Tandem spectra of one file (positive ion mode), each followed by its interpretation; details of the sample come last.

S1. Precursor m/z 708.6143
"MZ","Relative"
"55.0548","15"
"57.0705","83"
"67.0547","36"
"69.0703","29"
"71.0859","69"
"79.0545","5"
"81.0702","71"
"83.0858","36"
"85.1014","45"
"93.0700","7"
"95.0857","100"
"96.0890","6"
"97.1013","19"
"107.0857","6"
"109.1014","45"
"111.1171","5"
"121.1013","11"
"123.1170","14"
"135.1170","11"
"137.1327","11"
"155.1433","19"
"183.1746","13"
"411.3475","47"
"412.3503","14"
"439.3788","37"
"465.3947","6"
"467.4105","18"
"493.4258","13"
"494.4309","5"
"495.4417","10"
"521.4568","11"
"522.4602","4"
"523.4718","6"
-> Ion C43H82NO6+, likely [M+NH4]+ of C43H78O6; structure open. Retention time: 6.4 min.
Peaks: 55.0548: C4H7+ | 57.0705: C4H9+ | 67.0547: C5H7+ | 69.0703: C5H9+ | 71.0859: C5H11+ | 79.0545: C6H7+ | 81.0702: C6H9+ | 83.0858: C6H11+ | 85.1014: C6H13+ | 93.0700: C7H9+ | 95.0857: C7H11+ | 97.1013: C7H13+ | 107.0857: C8H11+ | 109.1014: C8H13+ | 111.1171: C8H15+ | 121.1013: C9H13+ | 123.1170: C9H15+ | 135.1170: C10H15+ | 137.1327: C10H17+ | 155.1433: C10H19O+ | 183.1746: C12H23O+ | 411.3475: C25H47O4+ | 439.3788: C27H51O4+ | 465.3947: C29H53O4+ | 467.4105: C29H55O4+ | 493.4258: C31H57O4+ | 495.4417: C31H59O4+ | 521.4568: C33H61O4+ | 523.4718: C33H63O4+

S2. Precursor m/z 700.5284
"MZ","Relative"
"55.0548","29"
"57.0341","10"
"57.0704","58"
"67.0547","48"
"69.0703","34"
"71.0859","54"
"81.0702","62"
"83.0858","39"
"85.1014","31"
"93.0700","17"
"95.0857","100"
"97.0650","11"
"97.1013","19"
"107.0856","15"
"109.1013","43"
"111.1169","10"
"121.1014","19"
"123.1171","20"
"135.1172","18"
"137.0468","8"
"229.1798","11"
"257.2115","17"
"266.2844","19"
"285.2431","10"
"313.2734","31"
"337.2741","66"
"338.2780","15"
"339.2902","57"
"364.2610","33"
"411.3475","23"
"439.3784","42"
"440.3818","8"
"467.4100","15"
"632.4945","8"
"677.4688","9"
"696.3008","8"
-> Ion formula C39H75NO7P+; adduct and structure open. Likely class: Glycerophospholipids. Retention time: 6.5 min.
Peaks: 55.0548: C4H7+ | 57.0341: C3H5O+ | 57.0704: C4H9+ | 67.0547: C5H7+ | 69.0703: C5H9+ | 71.0859: C5H11+ | 81.0702: C6H9+ | 83.0858: C6H11+ | 85.1014: C6H13+ | 93.0700: C7H9+ | 95.0857: C7H11+ | 97.0650: C6H9O+ | 97.1013: C7H13+ | 107.0856: C8H11+ | 109.1013: C8H13+ | 111.1169: C8H15+ | 121.1014: C9H13+ | 123.1171: C9H15+ | 135.1172: C10H15+ | 229.1798: C13H25O3+ | 257.2115: C15H29O3+ | 266.2844: C18H36N+ | 285.2431: C17H33O3+ | 313.2734: C19H37O3+ | 337.2741: C21H37O3+ | 339.2902: C21H39O3+ | 364.2610: C18H39NO4P+ | 411.3475: C25H47O4+ | 439.3784: C27H51O4+ | 467.4100: C29H55O4+

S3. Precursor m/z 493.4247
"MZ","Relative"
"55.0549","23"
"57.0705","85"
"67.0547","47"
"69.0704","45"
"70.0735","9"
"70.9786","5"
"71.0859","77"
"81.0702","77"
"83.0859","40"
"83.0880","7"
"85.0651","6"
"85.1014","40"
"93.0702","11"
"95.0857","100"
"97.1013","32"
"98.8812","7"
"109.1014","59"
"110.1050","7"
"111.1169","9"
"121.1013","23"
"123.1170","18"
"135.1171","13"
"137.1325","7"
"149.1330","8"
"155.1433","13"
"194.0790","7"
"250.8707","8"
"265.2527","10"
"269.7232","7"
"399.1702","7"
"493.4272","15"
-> Best ion formula, uncertain: C31H57O4+. Retention time: 6.9 min.
Peaks: 55.0549: C4H7+ | 57.0705: C4H9+ | 67.0547: C5H7+ | 69.0704: C5H9+ | 71.0859: C5H11+ | 81.0702: C6H9+ | 83.0859: C6H11+ | 85.0651: C5H9O+ | 85.1014: C6H13+ | 93.0702: C7H9+ | 95.0857: C7H11+ | 97.1013: C7H13+ | 109.1014: C8H13+ | 111.1169: C8H15+ | 121.1013: C9H13+ | 123.1170: C9H15+ | 135.1171: C10H15+ | 137.1325: C10H17+ | 149.1330: C11H17+ | 155.1433: C10H19O+ | 265.2527: C18H33O+ | 493.4272: precursor

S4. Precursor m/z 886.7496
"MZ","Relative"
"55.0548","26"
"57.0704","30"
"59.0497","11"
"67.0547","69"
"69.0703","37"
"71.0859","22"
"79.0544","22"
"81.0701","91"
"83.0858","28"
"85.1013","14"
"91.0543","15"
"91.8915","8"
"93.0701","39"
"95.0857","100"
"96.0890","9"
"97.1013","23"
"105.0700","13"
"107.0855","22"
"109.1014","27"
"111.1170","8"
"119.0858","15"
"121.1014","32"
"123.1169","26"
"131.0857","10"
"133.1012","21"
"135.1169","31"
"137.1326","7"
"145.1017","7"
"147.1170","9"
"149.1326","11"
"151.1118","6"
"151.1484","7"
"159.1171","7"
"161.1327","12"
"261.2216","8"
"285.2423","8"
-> Ion formula C53H101NNaO7+; adduct and structure open. This ion alone may not settle the call. Retention time: 7.1 min.
Peaks: 55.0548: C4H7+ | 57.0704: C4H9+ | 59.0497: C3H7O+ | 67.0547: C5H7+ | 69.0703: C5H9+ | 71.0859: C5H11+ | 79.0544: C6H7+ | 81.0701: C6H9+ | 83.0858: C6H11+ | 85.1013: C6H13+ | 91.0543: C7H7+ | 93.0701: C7H9+ | 95.0857: C7H11+ | 97.1013: C7H13+ | 105.0700: C8H9+ | 107.0855: C8H11+ | 109.1014: C8H13+ | 111.1170: C8H15+ | 119.0858: C9H11+ | 121.1014: C9H13+ | 123.1169: C9H15+ | 131.0857: C10H11+ | 133.1012: C10H13+ | 135.1169: C10H15+ | 137.1326: C10H17+ | 145.1017: C11H13+ | 147.1170: C11H15+ | 149.1326: C11H17+ | 151.1118: C10H15O+ | 151.1484: C11H19+ | 159.1171: C12H15+ | 161.1327: C12H17+ | 261.2216: C18H29O+ | 285.2423: C17H33O3+

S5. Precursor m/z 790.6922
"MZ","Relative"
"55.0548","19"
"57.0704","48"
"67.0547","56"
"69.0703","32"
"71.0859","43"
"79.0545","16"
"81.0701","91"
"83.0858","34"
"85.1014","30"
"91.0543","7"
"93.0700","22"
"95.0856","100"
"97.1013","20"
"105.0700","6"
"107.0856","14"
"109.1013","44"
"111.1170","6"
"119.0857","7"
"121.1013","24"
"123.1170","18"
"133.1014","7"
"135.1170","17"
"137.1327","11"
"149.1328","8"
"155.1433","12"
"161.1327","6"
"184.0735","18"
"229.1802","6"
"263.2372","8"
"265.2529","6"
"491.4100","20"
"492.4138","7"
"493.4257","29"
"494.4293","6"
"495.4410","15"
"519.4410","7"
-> Lipid: TG 46:3 (C49H88O6, [M+NH4]+). Retention time: 7.1 min.
Peaks: 55.0548: C4H7+ | 57.0704: C4H9+ | 67.0547: C5H7+ | 69.0703: C5H9+ | 71.0859: C5H11+ | 79.0545: C6H7+ | 81.0701: C6H9+ | 83.0858: C6H11+ | 85.1014: C6H13+ | 91.0543: C7H7+ | 93.0700: C7H9+ | 95.0856: C7H11+ | 97.1013: C7H13+ | 105.0700: C8H9+ | 107.0856: C8H11+ | 109.1013: C8H13+ | 111.1170: C8H15+ | 119.0857: C9H11+ | 121.1013: C9H13+ | 123.1170: C9H15+ | 133.1014: C10H13+ | 135.1170: C10H15+ | 137.1327: C10H17+ | 149.1328: C11H17+ | 155.1433: C10H19O+ | 161.1327: C12H17+ | 229.1802: C13H25O3+ | 263.2372: C18H31O+ | 265.2529: C18H33O+ | 491.4100: C31H55O4+ | 493.4257: C31H57O4+ | 495.4410: C31H59O4+ | 519.4410: C33H59O4+

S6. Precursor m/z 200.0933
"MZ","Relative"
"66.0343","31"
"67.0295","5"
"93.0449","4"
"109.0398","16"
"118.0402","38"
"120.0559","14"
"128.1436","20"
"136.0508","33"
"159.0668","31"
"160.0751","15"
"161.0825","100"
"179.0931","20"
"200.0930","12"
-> Ion formula C10H10N5+; adduct and structure open. This ion alone may not settle the call. Retention time: 7.8 min.
Peaks: 66.0343: C4H4N+ | 67.0295: C3H3N2+ | 93.0449: C5H5N2+ | 118.0402: C6H4N3+ (C4H6N2 lost) | 120.0559: C6H6N3+ (C4H4N2 lost) | 159.0668: C8H7N4+ (C2H3N lost) | 160.0751: C8H8N4+• | 161.0825: C8H9N4+ (C2HN lost) | 200.0930: precursor

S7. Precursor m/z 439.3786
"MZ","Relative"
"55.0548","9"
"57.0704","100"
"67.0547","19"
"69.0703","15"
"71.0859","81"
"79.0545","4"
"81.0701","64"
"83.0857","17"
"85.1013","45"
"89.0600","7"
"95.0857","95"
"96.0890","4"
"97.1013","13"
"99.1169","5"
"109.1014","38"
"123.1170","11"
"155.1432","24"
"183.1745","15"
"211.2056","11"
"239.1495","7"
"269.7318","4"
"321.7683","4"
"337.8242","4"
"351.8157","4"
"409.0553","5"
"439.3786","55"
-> Ion formula C27H51O4+; adduct and structure open. Likely class: Glycerolipids. Possibly formed in the source. Retention time: 8.0 min.
Peaks: 55.0548: C4H7+ | 57.0704: C4H9+ | 67.0547: C5H7+ | 69.0703: C5H9+ | 71.0859: C5H11+ | 79.0545: C6H7+ | 81.0701: C6H9+ | 83.0857: C6H11+ | 85.1013: C6H13+ | 95.0857: C7H11+ | 97.1013: C7H13+ | 99.1169: C7H15+ | 109.1014: C8H13+ | 123.1170: C9H15+ | 155.1432: C10H19O+ | 183.1745: C12H23O+ | 211.2056: C14H27O+ | 439.3786: precursor

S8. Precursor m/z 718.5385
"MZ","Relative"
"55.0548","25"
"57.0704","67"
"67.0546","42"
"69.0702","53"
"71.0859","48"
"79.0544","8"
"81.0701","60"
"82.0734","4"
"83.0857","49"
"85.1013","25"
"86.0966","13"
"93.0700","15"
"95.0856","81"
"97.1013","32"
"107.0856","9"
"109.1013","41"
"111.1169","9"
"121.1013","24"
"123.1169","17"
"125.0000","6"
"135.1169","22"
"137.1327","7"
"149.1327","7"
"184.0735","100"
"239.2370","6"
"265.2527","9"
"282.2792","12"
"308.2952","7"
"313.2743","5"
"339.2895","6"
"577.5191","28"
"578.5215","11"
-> Precursor ion composition C39H77NO8P+; no structure assigned. Retention time: 8.2 min.
Peaks: 55.0548: C4H7+ | 57.0704: C4H9+ | 67.0546: C5H7+ | 69.0702: C5H9+ | 71.0859: C5H11+ | 79.0544: C6H7+ | 81.0701: C6H9+ | 83.0857: C6H11+ | 85.1013: C6H13+ | 86.0966: C5H12N+ | 93.0700: C7H9+ | 95.0856: C7H11+ | 97.1013: C7H13+ | 107.0856: C8H11+ | 109.1013: C8H13+ | 111.1169: C8H15+ | 121.1013: C9H13+ | 123.1169: C9H15+ | 125.0000: C2H6O4P+ | 135.1169: C10H15+ | 137.1327: C10H17+ | 149.1327: C11H17+ | 184.0735: C5H15NO4P+ | 239.2370: C16H31O+ | 265.2527: C18H33O+ | 282.2792: C18H36NO+ | 308.2952: C20H38NO+ | 313.2743: C19H37O3+ | 339.2895: C21H39O3+ | 577.5191: C37H69O4+

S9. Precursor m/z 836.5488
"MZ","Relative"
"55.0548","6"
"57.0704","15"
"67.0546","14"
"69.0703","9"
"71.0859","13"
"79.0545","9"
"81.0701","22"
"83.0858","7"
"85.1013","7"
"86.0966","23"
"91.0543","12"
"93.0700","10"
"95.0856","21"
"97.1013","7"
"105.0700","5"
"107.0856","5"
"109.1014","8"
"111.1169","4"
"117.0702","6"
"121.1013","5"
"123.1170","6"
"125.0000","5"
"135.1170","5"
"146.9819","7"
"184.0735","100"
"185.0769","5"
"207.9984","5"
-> Ion C46H79NO10P+, likely [M+H]+ of C46H78NO10P; structure open. Likely class: Glycerophospholipids. Retention time: 8.3 min.
Peaks: 55.0548: C4H7+ | 57.0704: C4H9+ | 67.0546: C5H7+ | 69.0703: C5H9+ | 71.0859: C5H11+ | 79.0545: C6H7+ | 81.0701: C6H9+ | 83.0858: C6H11+ | 85.1013: C6H13+ | 86.0966: C5H12N+ | 91.0543: C7H7+ | 93.0700: C7H9+ | 95.0856: C7H11+ | 97.1013: C7H13+ | 105.0700: C8H9+ | 107.0856: C8H11+ | 109.1014: C8H13+ | 111.1169: C8H15+ | 117.0702: C9H9+ | 121.1013: C9H13+ | 123.1170: C9H15+ | 125.0000: C2H6O4P+ | 135.1170: C10H15+ | 184.0735: C5H15NO4P+

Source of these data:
MS platform: Q Exactive
Run type: blank
Method: C18 positive mode DDA Q Exactive
Study: Maternal Infant Mouse Antibiotics
Accession: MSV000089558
